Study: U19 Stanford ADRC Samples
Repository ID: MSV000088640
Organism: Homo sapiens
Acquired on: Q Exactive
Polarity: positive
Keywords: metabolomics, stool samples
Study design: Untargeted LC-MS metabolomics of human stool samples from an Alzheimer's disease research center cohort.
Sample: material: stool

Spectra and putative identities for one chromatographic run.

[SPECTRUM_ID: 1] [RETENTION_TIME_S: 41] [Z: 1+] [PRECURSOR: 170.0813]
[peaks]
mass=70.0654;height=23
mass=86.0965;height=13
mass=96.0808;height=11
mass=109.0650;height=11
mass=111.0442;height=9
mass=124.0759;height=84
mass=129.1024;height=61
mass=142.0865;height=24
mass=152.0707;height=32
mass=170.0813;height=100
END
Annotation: Composition C8H12NO3+; not identified further. May be an in-source fragment.
Peak formulas, by exact mass: 70.0654: C4H8N+ (loss of C4H4O3) | 86.0965: C5H12N+ (loss of C3O3) | 96.0808: C6H10N+ (loss of C2H2O3) | 109.0650: C7H9O+ (loss of CH3NO2) | 111.0442: C6H7O2+ (loss of C2H5NO) | 124.0759: C7H10NO+ (loss of CH2O2) | 142.0865: C7H12NO2+ (loss of CO) | 152.0707: C8H10NO2+ (loss of H2O) | 170.0813: C8H12NO3+ (precursor)

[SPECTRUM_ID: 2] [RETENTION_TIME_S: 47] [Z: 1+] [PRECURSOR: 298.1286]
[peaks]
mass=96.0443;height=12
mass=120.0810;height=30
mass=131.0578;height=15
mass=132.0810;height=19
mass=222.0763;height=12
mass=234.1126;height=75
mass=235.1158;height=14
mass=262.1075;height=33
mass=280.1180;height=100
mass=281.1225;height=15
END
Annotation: C14H20NO6+; most likely C14H19NO6 as [M+H]+. No structure assigned.
Candidates for C14H19NO6 [M+H]+, with the chance of each: 24% O=C(O)C(Cc1ccccc1)NCC1(O)OCC(O)C1O | 19% O=C(O)C(Cc1ccccc1)NCC(=O)C(O)C(O)CO | 57% none of these
Peak formulas, by exact mass: 96.0443: C5H6NO+ | 120.0810: C8H10N+ (loss of C6H10O6) | 132.0810: C9H10N+ (loss of C5H10O6) | 222.0763: C11H12NO4+ (loss of C3H8O2) | 234.1126: C13H16NO3+ (loss of CH2O2 + H2O) | 262.1075: C14H16NO4+ (loss of 2 H2O) | 280.1180: C14H18NO5+ (loss of H2O)

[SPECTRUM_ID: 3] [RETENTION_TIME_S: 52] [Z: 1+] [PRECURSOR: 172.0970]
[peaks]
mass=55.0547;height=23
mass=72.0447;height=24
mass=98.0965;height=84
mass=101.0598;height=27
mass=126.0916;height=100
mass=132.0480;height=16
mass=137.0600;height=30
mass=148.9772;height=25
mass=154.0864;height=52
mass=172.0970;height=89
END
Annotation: Composition C8H14NO3+; not identified further.
Peak formulas, by exact mass: 55.0547: C4H7+ (loss of C4H7NO3) | 72.0447: C3H6NO+ (loss of C5H8O2) | 98.0965: C6H12N+ (loss of C2H2O3) | 101.0598: C5H9O2+ (loss of C3H5NO) | 126.0916: C7H12NO+ (loss of CH2O2) | 137.0600: C8H9O2+ (loss of H2O + NH3) | 154.0864: C8H12NO2+ (loss of H2O) | 172.0970: C8H14NO3+ (precursor)

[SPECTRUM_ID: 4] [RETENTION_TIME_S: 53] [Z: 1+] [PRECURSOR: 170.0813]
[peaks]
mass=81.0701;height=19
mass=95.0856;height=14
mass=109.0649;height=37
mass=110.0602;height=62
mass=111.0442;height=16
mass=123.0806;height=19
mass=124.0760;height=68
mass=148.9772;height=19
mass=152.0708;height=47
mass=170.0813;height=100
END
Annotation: Composition C8H12NO3+; not identified further.
Peak formulas, by exact mass: 81.0701: C6H9+ (loss of C2H3NO3) | 95.0856: C7H11+ (loss of CHNO3) | 109.0649: C7H9O+ (loss of CH3NO2) | 110.0602: C6H8NO+ (loss of C2H4O2) | 111.0442: C6H7O2+ (loss of C2H5NO) | 124.0760: C7H10NO+ (loss of CH2O2) | 152.0708: C8H10NO2+ (loss of H2O) | 170.0813: C8H12NO3+ (precursor)

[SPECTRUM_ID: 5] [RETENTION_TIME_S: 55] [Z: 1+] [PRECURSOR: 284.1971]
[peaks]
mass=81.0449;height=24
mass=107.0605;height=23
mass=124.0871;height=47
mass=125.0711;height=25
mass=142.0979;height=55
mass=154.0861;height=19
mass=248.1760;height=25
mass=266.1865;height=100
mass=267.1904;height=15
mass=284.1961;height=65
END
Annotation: C14H26N3O3+; most likely C14H25N3O3 as [M+H]+. No structure assigned.
Candidates for C14H25N3O3 [M+H]+, with the chance of each: 7% CCCCCC(O)CC(=O)NC(CO)Cc1cnc[nH]1 (in silico) | 3% CCC(O)CCCCC(=O)NC(CO)Cc1cnc[nH]1 (in silico) | 3% O=C(CCCCCCCO)NC(CO)Cc1cnc[nH]1 (in silico) | 87% none of these
Peak formulas, by exact mass: 81.0449: C4H5N2+ | 107.0605: C6H7N2+ (loss of C8H19NO3) | 124.0871: C6H10N3+ (loss of C8H16O3) | 125.0711: C6H9N2O+ (loss of C8H17NO2) | 142.0979: C6H12N3O+ (loss of C8H14O2) | 154.0861: C8H12NO2+ (loss of C6H14N2O) | 248.1760: C14H22N3O+ (loss of 2 H2O) | 266.1865: C14H24N3O2+ (loss of H2O) | 284.1961: C14H26N3O3+ (precursor)

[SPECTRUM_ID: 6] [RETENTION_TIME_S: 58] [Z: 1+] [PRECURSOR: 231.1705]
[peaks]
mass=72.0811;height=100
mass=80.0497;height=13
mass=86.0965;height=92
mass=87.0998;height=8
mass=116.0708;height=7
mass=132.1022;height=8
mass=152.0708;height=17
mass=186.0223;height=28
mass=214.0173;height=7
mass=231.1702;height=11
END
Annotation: Formula C11H22N2O3, ion [M+H]+. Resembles ValylIsoleucine (CCC(C)C(NC(=O)C(N)C(C)C)C(=O)O) but not peak for peak; possibly an isomer. Alternative with the same formula: Leucylvaline (CC(C)CC(N)C(=O)NC(C(=O)O)C(C)C).
Peak formulas, by exact mass: 72.0811: C4H10N+ (loss of C7H13NO3) | 86.0965: C5H12N+ (loss of C6H11NO3) | 116.0708: C5H10NO2+ (loss of C6H13NO) | 132.1022: C6H14NO2+ (loss of C5H9NO) | 231.1702: C11H23N2O3+ (precursor)

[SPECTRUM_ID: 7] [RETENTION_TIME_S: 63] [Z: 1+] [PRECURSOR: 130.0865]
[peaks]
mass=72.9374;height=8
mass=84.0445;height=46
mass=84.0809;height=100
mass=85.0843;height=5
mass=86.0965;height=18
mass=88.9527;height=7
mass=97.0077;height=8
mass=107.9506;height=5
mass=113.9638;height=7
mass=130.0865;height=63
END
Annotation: Composition C6H12NO2+; not identified further.
Peak formulas, by exact mass: 84.0445: C4H6NO+ (loss of C2H6O) | 84.0809: C5H10N+ (loss of CH2O2) | 86.0965: C5H12N+ (loss of CO2) | 130.0865: C6H12NO2+ (precursor)

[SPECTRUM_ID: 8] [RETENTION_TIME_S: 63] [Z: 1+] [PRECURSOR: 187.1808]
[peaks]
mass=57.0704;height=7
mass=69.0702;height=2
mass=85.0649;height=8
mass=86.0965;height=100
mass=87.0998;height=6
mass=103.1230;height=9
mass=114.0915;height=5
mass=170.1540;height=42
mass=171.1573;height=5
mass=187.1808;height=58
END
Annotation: C10H23N2O+; most likely C10H22N2O as [M+H]+. No structure assigned.
Candidates for C10H22N2O [M+H]+, with the chance of each: 6% C5:0 Cadaverine, CCCCC(=O)NCCCCCN (in silico) | 5% N-(5-aminopentyl)-3-methylbutanamide, CC(C)CC(=O)NCCCCCN (in silico) | 89% none of these
Peak formulas, by exact mass: 57.0704: C4H9+ (loss of C6H14N2O) | 85.0649: C5H9O+ (loss of C5H14N2) | 86.0965: C5H12N+ (loss of C5H11NO) | 103.1230: C5H15N2+ (loss of C5H8O) | 114.0915: C6H12NO+ (loss of C4H11N) | 170.1540: C10H20NO+ (loss of NH3) | 187.1808: C10H23N2O+ (precursor)

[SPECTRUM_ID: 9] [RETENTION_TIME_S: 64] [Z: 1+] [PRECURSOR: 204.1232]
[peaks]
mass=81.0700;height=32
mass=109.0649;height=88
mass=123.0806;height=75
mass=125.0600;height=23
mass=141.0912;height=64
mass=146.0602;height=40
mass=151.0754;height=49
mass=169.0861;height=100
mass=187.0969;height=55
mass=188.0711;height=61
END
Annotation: Composition C9H18NO4+; not identified further.
Peak formulas, by exact mass: 81.0700: C6H9+ (loss of C3H9NO4) | 109.0649: C7H9O+ (loss of C2H9NO3) | 123.0806: C8H11O+ (loss of CH7NO3) | 125.0600: C7H9O2+ (loss of C2H9NO2) | 141.0912: C8H13O2+ (loss of CH5NO2) | 151.0754: C9H11O2+ (loss of 2 H2O + NH3) | 169.0861: C9H13O3+ (loss of H2O + NH3) | 187.0969: C9H15O4+ (loss of NH3)

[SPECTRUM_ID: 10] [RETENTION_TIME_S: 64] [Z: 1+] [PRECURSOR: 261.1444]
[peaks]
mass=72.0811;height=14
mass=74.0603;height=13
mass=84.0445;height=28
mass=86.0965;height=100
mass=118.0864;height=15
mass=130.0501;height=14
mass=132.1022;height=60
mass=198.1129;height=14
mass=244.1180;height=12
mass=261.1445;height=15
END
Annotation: [M+H]+ of gamma-Glutamylleucine (C11H20N2O5); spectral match. CC(C)CC(N=C(O)CCC(N)C(=O)O)C(=O)O Stereochemistry is not determined.
Peak formulas, by exact mass: 84.0445: C4H6NO+ (loss of C7H15NO4) | 86.0965: C5H12N+ (loss of C6H9NO5) | 130.0501: C5H8NO3+ (loss of C6H13NO2) | 132.1022: C6H14NO2+ (loss of C5H7NO3) | 198.1129: C10H16NO3+ (loss of CH5NO2) | 244.1180: C11H18NO5+ (loss of NH3) | 261.1445: C11H21N2O5+ (precursor)

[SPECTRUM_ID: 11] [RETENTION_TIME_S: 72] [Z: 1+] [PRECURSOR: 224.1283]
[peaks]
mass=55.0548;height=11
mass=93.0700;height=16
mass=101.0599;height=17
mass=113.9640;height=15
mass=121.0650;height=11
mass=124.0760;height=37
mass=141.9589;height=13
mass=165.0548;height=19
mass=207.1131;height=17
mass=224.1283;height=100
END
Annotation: Composition C12H18NO3+; not identified further.
Peak formulas, by exact mass: 55.0548: C4H7+ (loss of C8H11NO3) | 93.0700: C7H9+ (loss of C5H9NO3) | 101.0599: C5H9O2+ (loss of C7H9NO) | 121.0650: C8H9O+ (loss of C4H9NO2) | 124.0760: C7H10NO+ (loss of C5H8O2) | 165.0548: C9H9O3+ (loss of C3H9N) | 224.1283: C12H18NO3+ (precursor)

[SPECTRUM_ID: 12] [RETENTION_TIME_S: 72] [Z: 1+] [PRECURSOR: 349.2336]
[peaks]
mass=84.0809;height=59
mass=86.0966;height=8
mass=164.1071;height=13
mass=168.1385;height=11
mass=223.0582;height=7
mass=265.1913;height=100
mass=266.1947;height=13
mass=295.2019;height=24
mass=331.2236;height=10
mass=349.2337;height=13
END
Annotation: C16H33N2O6+; most likely C16H32N2O6 as [M+H]+. No structure assigned. Likely class: Organooxygen compounds.
Peak formulas, by exact mass: 84.0809: C5H10N+ | 86.0966: C5H12N+ | 164.1071: C10H14NO+ (loss of C6H19NO5) | 168.1385: C10H18NO+ (loss of C6H15NO5) | 265.1913: C15H25N2O2+ (loss of CH8O4) | 295.2019: C16H27N2O3+ (loss of 3 H2O) | 331.2236: C16H31N2O5+ (loss of H2O) | 349.2337: C16H33N2O6+ (precursor)

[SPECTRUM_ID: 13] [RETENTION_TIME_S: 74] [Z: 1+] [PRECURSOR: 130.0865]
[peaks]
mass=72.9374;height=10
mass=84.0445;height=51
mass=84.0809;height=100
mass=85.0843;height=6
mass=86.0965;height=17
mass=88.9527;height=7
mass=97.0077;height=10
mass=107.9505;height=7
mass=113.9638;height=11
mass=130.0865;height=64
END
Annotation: Composition C6H12NO2+; not identified further.
Peak formulas, by exact mass: 84.0445: C4H6NO+ (loss of C2H6O) | 84.0809: C5H10N+ (loss of CH2O2) | 86.0965: C5H12N+ (loss of CO2) | 130.0865: C6H12NO2+ (precursor)

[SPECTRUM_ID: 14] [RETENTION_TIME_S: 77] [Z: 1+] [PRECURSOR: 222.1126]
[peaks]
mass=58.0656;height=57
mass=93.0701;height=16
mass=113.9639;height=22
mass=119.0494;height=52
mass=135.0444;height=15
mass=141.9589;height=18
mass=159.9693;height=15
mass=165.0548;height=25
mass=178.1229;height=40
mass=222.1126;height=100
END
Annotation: Composition C12H16NO3+; not identified further.
Peak formulas, by exact mass: 58.0656: C3H8N+ (loss of C9H8O3) | 93.0701: C7H9+ (loss of C5H7NO3) | 119.0494: C8H7O+ (loss of C4H9NO2) | 135.0444: C8H7O2+ (loss of C4H9NO) | 165.0548: C9H9O3+ (loss of C3H7N) | 178.1229: C11H16NO+ (loss of CO2) | 222.1126: C12H16NO3+ (precursor)

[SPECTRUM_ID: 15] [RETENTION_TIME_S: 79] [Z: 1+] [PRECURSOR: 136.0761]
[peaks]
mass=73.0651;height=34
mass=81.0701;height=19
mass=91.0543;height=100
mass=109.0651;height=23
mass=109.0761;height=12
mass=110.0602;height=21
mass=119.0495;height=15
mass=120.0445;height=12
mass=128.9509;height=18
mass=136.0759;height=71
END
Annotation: Composition C8H10NO+; not identified further.
Peak formulas, by exact mass: 81.0701: C6H9+ (loss of C2HNO) | 91.0543: C7H7+ (loss of CH3NO) | 109.0651: C7H9O+ (loss of HCN) | 110.0602: C6H8NO+ (loss of C2H2) | 119.0495: C8H7O+ (loss of NH3) | 120.0445: C7H6NO+ (loss of CH4) | 136.0759: C8H10NO+ (precursor)

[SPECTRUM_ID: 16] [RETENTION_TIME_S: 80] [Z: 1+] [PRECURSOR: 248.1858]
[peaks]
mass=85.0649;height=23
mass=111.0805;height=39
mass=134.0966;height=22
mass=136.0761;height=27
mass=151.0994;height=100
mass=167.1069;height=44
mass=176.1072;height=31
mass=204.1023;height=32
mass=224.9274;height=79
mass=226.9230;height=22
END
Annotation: Composition C12H26NO4+; not identified further.
Peak formulas, by exact mass: 85.0649: C5H9O+ (loss of C7H17NO3) | 111.0805: C7H11O+ (loss of C5H15NO3) | 151.0994: C9H13NO+• | 167.1069: C10H15O2+ (loss of C2H11NO2)

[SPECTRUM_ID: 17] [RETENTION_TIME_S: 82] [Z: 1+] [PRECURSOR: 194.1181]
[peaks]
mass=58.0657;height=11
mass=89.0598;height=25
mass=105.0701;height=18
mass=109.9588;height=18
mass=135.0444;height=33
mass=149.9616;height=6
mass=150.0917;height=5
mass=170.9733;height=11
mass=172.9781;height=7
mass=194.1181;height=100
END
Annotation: Composition C11H16NO2+; not identified further.
Peak formulas, by exact mass: 58.0657: C3H8N+ (loss of C8H8O2) | 105.0701: C8H9+ (loss of C3H7NO2) | 135.0444: C8H7O2+ (loss of C3H9N) | 150.0917: C9H12NO+ (loss of C2H4O) | 194.1181: C11H16NO2+ (precursor)

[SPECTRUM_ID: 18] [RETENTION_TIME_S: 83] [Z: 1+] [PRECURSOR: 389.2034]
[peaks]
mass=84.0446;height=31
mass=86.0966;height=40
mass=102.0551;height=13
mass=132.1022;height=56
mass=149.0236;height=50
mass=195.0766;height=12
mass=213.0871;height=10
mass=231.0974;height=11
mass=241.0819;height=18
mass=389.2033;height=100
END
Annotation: C16H29N4O7+; most likely C16H28N4O7 as [M+H]+. No structure assigned.
Peak formulas, by exact mass: 84.0446: C4H6NO+ | 86.0966: C5H12N+ | 102.0551: C4H8NO2+ | 132.1022: C6H14NO2+ | 149.0236: C8H5O3+ | 195.0766: C9H11N2O3+ (loss of C7H18N2O4) | 213.0871: C9H13N2O4+ (loss of C7H16N2O3) | 231.0974: C9H15N2O5+ (loss of C7H14N2O2) | 241.0819: C10H13N2O5+ (loss of C6H16N2O2) | 389.2033: C16H29N4O7+ (precursor)

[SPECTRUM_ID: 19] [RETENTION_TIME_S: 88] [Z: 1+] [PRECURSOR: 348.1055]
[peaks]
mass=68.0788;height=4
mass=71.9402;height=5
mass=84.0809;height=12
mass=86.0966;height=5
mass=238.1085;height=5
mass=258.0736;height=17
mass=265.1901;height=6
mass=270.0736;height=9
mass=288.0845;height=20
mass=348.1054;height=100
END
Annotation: Composition C15H19NNaO7+; not identified further. This ion alone may not settle the call.
Peak formulas, by exact mass: 84.0809: C5H10N+ | 86.0966: C5H12N+ | 238.1085: C12H16NO4+ (loss of C3H3NaO3) | 258.0736: C12H13NNaO4+ (loss of C3H6O3) | 270.0736: C13H13NNaO4+ (loss of C2H6O3) | 288.0845: C13H15NNaO5+ (loss of C2H4O2) | 348.1054: C15H19NNaO7+ (precursor)

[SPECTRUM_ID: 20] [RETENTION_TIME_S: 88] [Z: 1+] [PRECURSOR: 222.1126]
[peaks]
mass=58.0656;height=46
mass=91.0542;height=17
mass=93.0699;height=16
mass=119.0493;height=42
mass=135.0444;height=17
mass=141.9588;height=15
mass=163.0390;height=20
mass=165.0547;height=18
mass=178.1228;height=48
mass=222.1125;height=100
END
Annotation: Composition C12H16NO3+; not identified further.
Peak formulas, by exact mass: 58.0656: C3H8N+ (loss of C9H8O3) | 91.0542: C7H7+ (loss of C5H9NO3) | 93.0699: C7H9+ (loss of C5H7NO3) | 119.0493: C8H7O+ (loss of C4H9NO2) | 135.0444: C8H7O2+ (loss of C4H9NO) | 163.0390: C9H7O3+ (loss of C3H9N) | 165.0547: C9H9O3+ (loss of C3H7N) | 178.1228: C11H16NO+ (loss of CO2) | 222.1125: C12H16NO3+ (precursor)
